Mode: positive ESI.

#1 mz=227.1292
strong (>30%): 111.0447 [C6H7O2+] 181.1234 [C11H17O2+ (loss of CH2O2)] 83.0496 [C5H7O+] 163.1126 [C11H15O+ (loss of CH2O2 + H2O)] 153.1283 [C10H17O+ (loss of C2H2O3)] 191.1076 [C12H15O2+ (loss of 2 H2O)] 111.0811 [C7H11O+] 67.0547 [C5H7+]
medium (5-30%): 227.1285 [C12H19O4+ precursor] 93.0704 [C7H9+] 55.0184 [C3H3O+] 121.1018 [C9H13+] 135.1174 [C10H15+ (loss of C2H4O4)] 81.0705 [C6H9+] 107.0862 [C8H11+] 145.1021 [C11H13+ (loss of CH6O4)] 109.1018 [C8H13+] 79.0548 [C6H7+] 97.0656 [C6H9O+] 173.0972 [C12H13O+ (loss of 3 H2O)] 131.0862 [C10H11+ (loss of C2H8O4)] 55.0548 [C4H7+]
-> Ion formula C12H19O4+; adduct and structure open. May be an in-source fragment. Confidence 1.00. Retention 292 s.

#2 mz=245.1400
strong (>30%): 111.0447 [C6H7O2+] 227.1290 [C12H19O4+ (loss of H2O)] 191.1076 [C12H15O2+ (loss of 3 H2O)] 181.1233 [C11H17O2+ (loss of CH2O2 + H2O)] 163.1126 [C11H15O+ (loss of CH6O4)] 83.0496 [C5H7O+] 153.1281 [C10H17O+ (loss of C2H4O4)] 111.0809 [C7H11O+] 93.0705 [C7H9+]
medium (5-30%): 209.1183 [C12H17O3+ (loss of 2 H2O)] 67.0547 [C5H7+] 121.1021 [C9H13+] 81.0703 [C6H9+] 107.0859 [C8H11+] 135.1179 [C10H15+] 83.0859 [C6H11+] 109.1020 [C8H13+] 55.0548 [C4H7+] 55.0185 [C3H3O+] 145.1022 [C11H13+] 79.0547 [C6H7+] 245.1397 [C12H21O5+ precursor]
-> Ion C12H21O5+, likely [M+H]+ of C12H20O5; structure open. Confidence 0.96. Retention 293 s.
Chance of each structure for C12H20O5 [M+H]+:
- 4-Oxododecanedioic acid, O=C(O)CCCCCCCC(=O)CCC(=O)O 0.18
- none of these 0.82

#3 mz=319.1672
strong (>30%): 148.0765 [C9H10NO+] 166.0872 [C9H12NO2+] 194.0822 [C10H12NO3+]
medium (5-30%): 273.1609 [C16H21N2O2+ (loss of CH2O2)] 301.1561 [C17H21N2O3+ (loss of H2O)] 106.0657 [C7H8N+] 134.0608 [C8H8NO+] 124.0765 [C7H10NO+] 319.1666 [C17H23N2O4+ precursor] 176.0719 [C10H10NO2+] 135.0683 132.0813 [C9H10N+]
weak (<5%): 291.1722 [C16H23N2O3+ (loss of CO)] 136.0767 149.0852 120.0816 259.1451 93.0703 79.0546
-> Ion C17H23N2O4+, likely [M+H]+ of C17H22N2O4; structure open. Confidence 0.86. Retention 294 s.

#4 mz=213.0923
strong (>30%): 119.0499 [C8H7O+ (loss of C6H6O)] 213.0922 [C14H13O2+ precursor] 91.0547 [C7H7+]
medium (5-30%): 107.0497 [C7H7O+] 88.0763 137.0605 [C8H9O2+ (loss of C6H4)] 167.0864 [C13H11+ (loss of CH2O2)] 81.0704 [C6H9+] 67.0546 [C5H7+] 79.0547 [C6H7+] 195.0826 185.0969 [C13H13O+ (loss of CO)] 152.0628 142.0786 157.1017 [C12H13+ (loss of C2O2)] 107.0862 109.1024 65.0389 [C5H5+]
weak (<5%): 83.0859 121.1017 129.0706 [C10H9+ (loss of C4H4O2)] 170.0740
-> Ion formula C14H13O2+; adduct and structure open. Confidence 1.00. Retention 297 s.

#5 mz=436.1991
strong (>30%): 123.0448 [C7H7O2+] 105.0340 [C7H5O+]
medium (5-30%): 107.0498 [C7H7O+] 81.0703 [C6H9+] 135.0448 [C8H7O2+] 67.0547 [C5H7+] 93.0704 [C7H9+] 267.0890 95.0861 [C7H11+] 55.0547 [C4H7+] 107.0861 [C8H11+] 95.0496 [C6H7O+] 79.0545 [C6H7+] 297.0600 97.0655 [C6H9O+] 291.1958 [C18H27O3+] 185.1659 163.1114 133.1019 [C10H13+] 119.0858 [C9H11+] 203.1802 [C15H23+] 135.1180 [C10H15+]
-> Ion formula C22H30NO8+; adduct and structure open. Confidence 0.98. Retention 298 s.
Chance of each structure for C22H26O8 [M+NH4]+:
- syringaresinol, COc1cc(C2OCC3C(c4cc(OC)c(O)c(OC)c4)OCC23)cc(OC)c1O 0.14
- none of these 0.86

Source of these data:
Source: Mus musculus
MS platform: Q Exactive
Study: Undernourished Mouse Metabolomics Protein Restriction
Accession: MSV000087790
